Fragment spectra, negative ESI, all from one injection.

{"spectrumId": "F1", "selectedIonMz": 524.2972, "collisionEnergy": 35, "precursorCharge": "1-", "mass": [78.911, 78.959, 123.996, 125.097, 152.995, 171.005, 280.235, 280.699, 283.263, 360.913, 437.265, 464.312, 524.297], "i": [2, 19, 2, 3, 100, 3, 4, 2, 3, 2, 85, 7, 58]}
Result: [M-H]- of LPS 18:0, C24H48NO9P; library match, given at the level the spectrum supports. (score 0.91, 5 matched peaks). It comes off at 143 s.
Peak formulas, by exact mass: 524.297 precursor; 437.265 C21H42O7P- (C3H5NO2 lost); 283.263 C18H35O2-; 171.005 C3H8O6P-; 152.995 C3H6O5P-; 78.959 O3P-

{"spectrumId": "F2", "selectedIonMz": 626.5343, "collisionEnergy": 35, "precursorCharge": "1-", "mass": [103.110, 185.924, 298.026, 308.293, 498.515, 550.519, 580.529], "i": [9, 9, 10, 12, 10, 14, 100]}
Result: Composition C37H72NO6-; not identified further. Confidence 0.95. It comes off at 429 s.
Peak formulas, by exact mass: 580.529 C36H70NO4- (CH2O2 lost); 550.519 C35H68NO3- (C2H4O3 lost); 308.293 C20H38NO-

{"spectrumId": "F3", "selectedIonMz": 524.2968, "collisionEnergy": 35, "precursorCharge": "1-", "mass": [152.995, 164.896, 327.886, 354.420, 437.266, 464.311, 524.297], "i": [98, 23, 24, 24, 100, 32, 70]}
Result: Composition C24H47NO9P-; not identified further. Confidence 0.97. It comes off at 164 s.
Peak formulas, by exact mass: 524.297 precursor; 437.266 C21H42O7P- (C3H5NO2 lost); 152.995 C3H6O5P-

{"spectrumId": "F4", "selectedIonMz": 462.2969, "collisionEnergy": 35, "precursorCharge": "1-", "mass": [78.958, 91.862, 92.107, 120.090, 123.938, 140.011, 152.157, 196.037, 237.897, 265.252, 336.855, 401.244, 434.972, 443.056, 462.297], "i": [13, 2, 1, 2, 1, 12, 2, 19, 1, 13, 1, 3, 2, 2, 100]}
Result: Composition C23H45NO6P-; not identified further. Confidence 0.99. It comes off at 158 s.
Peak formulas, by exact mass: 462.297 precursor; 401.244 C21H38O5P- (C2H7NO lost); 265.252 C18H33O-; 196.037 C5H11NO5P-; 140.011 C2H7NO4P-; 78.958 O3P-

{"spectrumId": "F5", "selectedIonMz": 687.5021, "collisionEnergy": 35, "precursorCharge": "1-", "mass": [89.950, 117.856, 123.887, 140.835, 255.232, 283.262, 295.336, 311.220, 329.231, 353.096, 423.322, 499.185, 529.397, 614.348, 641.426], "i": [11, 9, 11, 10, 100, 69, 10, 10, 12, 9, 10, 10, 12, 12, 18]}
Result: Composition C38H71O10-; not identified further. Confidence 0.99. It comes off at 201 s.
Peak formulas, by exact mass: 329.231 C18H33O5-; 311.220 C18H31O4-; 295.336 C21H43-; 283.262 C18H35O2-; 255.232 C16H31O2-

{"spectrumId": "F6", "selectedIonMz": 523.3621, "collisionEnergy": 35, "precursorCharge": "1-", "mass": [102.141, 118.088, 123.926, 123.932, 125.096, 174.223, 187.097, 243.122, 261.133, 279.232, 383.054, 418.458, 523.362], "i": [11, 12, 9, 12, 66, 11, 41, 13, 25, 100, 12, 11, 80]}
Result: Composition C30H51O7-; not identified further. Confidence 0.99. It comes off at 143 s.
Peak formulas, by exact mass: 523.362 precursor; 279.232 C18H31O2-; 261.133 C12H21O6-; 243.122 C12H19O5-; 187.097 C9H15O4-; 125.096 C8H13O-

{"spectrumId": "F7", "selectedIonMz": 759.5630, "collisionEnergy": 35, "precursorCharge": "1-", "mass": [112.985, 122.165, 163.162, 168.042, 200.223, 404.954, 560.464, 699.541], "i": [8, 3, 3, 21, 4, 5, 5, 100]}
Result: Level 3: SM 35:2;O2 | C40H79N2O6P | [M+HCOO]-. It comes off at 360 s.
Peak formulas, by exact mass: 699.541 C39H76N2O6P- (C2H4O2 lost); 560.464 C35H62NO4-; 168.042 C4H11NO4P-

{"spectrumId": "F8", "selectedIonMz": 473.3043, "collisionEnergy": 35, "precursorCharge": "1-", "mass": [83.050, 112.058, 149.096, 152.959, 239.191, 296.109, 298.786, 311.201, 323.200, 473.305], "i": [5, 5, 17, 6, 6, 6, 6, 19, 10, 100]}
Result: Ion C32H41O3-, likely [M-H]- of C32H42O3; structure open. Confidence 0.93. It comes off at 165 s.
Structure candidates for C32H42O3 [M-H]-, most likely first: CC(C)(C)c1ccc(O)c(Cc2cc(C(C)(C)C)cc(Cc3cc(C(C)(C)C)ccc3O)c2O)c1: 0.49; CC(C)(C)c1ccc(Cc2cc(C(C)(C)C)cc(Cc3ccc(C(C)(C)C)cc3O)c2O)c(O)c1: 0.09; other: 0.42
Peak formulas, by exact mass: 473.305 precursor; 323.200 C22H27O2-; 311.201 C21H27O2-; 149.096 C10H13O-; 83.050 C5H7O-

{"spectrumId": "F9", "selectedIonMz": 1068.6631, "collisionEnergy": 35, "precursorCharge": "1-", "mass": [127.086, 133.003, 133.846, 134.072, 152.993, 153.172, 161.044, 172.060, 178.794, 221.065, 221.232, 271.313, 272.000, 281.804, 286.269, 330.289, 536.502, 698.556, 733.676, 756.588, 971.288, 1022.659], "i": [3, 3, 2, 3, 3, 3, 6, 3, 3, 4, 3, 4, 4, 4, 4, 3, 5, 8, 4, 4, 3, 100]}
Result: Composition C53H98NO20-; not identified further. Confidence 0.99. It comes off at 367 s.
Peak formulas, by exact mass: 1022.659 C52H96NO18- (CH2O2 lost); 698.556 C40H76NO8-; 221.065 C8H13O7-; 161.044 C6H9O5-

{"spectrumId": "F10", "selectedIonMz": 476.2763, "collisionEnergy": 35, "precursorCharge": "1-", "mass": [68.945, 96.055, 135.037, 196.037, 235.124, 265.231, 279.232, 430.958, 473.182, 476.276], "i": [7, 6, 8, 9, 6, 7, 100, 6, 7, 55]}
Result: Lipid: LPE 18:2 (C23H44NO7P, [M-H]-). The chain is known only by its carbons and double bonds. It comes off at 136 s.
Peak formulas, by exact mass: 476.276 precursor; 279.232 C18H31O2-; 196.037 C5H11NO5P-

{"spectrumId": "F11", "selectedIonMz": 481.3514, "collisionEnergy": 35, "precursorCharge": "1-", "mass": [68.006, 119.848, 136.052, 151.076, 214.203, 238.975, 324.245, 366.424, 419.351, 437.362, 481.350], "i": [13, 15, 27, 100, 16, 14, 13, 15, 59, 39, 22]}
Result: Composition C28H49O6-; not identified further. Confidence 0.95. It comes off at 132 s.
Peak formulas, by exact mass: 481.350 precursor; 437.362 C27H49O4- (CO2 lost); 419.351 C27H47O3- (CH2O3 lost); 151.076 C9H11O2-

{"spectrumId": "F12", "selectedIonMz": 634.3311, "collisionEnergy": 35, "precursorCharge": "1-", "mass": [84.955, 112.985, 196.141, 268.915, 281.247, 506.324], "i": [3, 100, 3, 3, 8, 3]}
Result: Composition C28H54NNaO11P-; not identified further. This ion alone may not settle the call. Confidence 0.97. It comes off at 146 s.
Peak formulas, by exact mass: 112.985 C2H2NaO4-

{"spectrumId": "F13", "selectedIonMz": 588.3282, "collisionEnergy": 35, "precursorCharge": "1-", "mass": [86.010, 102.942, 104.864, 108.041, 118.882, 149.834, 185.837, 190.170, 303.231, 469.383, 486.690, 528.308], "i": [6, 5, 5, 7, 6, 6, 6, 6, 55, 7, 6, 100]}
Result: [M+HCOO]- of LPC 20:4, C28H50NO7P (rule-based lipid annotation). It comes off at 131 s.
Peak formulas, by exact mass: 528.308 C27H47NO7P- (C2H4O2 lost); 303.231 C20H31O2-

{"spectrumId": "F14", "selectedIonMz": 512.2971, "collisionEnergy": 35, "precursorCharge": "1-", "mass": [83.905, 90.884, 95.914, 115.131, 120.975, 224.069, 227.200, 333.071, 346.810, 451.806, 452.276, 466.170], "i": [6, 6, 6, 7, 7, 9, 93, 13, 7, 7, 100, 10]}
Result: lysophosphatidylcholine; LPC 14:0; C22H46NO7P; [M+HCOO]-. It comes off at 128 s.
Peak formulas, by exact mass: 452.276 C21H43NO7P- (C2H4O2 lost); 227.200 C14H27O2-

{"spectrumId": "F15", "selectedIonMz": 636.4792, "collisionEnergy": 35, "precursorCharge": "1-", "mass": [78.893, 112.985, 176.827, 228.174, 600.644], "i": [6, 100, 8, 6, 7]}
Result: Composition C35H67NNaO7-; not identified further. This ion alone may not settle the call. Confidence 0.98. It comes off at 437 s.
Peak formulas, by exact mass: 112.985 C2H2NaO4-

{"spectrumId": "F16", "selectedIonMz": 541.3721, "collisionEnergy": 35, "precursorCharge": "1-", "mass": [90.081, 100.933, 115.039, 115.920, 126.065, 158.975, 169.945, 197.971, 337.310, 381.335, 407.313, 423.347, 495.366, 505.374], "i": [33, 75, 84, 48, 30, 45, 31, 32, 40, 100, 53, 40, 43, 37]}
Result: Composition C30H53O8-; not identified further. Confidence 0.95. It comes off at 213 s.
Peak formulas, by exact mass: 495.366 C29H51O6- (CH2O2 lost); 423.347 C26H47O4-; 407.313 C25H43O4-; 381.335 C24H45O3-; 337.310 C22H41O2-; 115.039 C5H7O3-

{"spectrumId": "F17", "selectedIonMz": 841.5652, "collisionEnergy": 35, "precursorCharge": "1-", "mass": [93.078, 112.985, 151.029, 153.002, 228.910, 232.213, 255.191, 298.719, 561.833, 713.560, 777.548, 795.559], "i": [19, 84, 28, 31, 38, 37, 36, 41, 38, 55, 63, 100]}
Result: Composition C43H83N2NaO10P-; not identified further. This ion alone may not settle the call. Confidence 0.90. It comes off at 399 s.
Peak formulas, by exact mass: 795.559 C42H81N2NaO8P- (CH2O2 lost); 255.191 C13H28NaO3-; 112.985 C2H2NaO4-

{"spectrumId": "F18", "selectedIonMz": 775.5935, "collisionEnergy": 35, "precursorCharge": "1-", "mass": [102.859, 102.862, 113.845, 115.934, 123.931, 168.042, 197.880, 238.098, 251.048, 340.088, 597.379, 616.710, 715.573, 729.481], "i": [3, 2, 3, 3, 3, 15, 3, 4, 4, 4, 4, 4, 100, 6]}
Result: sphingomyelin; SM 36:1;O2; C41H83N2O6P; [M+HCOO]-. It comes off at 423 s.
Peak formulas, by exact mass: 715.573 C40H80N2O6P- (C2H4O2 lost); 168.042 C4H11NO4P-

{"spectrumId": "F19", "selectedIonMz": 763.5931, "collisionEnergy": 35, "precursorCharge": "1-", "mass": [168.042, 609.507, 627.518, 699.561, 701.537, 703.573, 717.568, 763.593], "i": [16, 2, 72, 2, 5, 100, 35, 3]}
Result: Lipid: SM 35:0;O2 (C40H83N2O6P, [M+HCOO]-). It comes off at 439 s.
Peak formulas, by exact mass: 763.593 precursor; 703.573 C39H80N2O6P- (C2H4O2 lost); 168.042 C4H11NO4P-

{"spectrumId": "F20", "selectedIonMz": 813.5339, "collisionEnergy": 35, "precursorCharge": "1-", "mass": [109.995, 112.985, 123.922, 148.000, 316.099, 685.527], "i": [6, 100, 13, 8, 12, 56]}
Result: Composition C41H79N2NaO10P-; not identified further. This ion alone may not settle the call. Confidence 0.97. It comes off at 327 s.
Peak formulas, by exact mass: 148.000 C5H3NNaO3-; 112.985 C2H2NaO4-

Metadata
Organism or sample type: Homo sapiens
Acquired on: Obitrap ID-X Tribrid
Time: 2-10 days (fresh, pre-placement)
Decomposition stage: Fresh
Clinical group: deceased body donor
Method: HILIC, negative ESI, metabolomics
Material: tibial bone
Data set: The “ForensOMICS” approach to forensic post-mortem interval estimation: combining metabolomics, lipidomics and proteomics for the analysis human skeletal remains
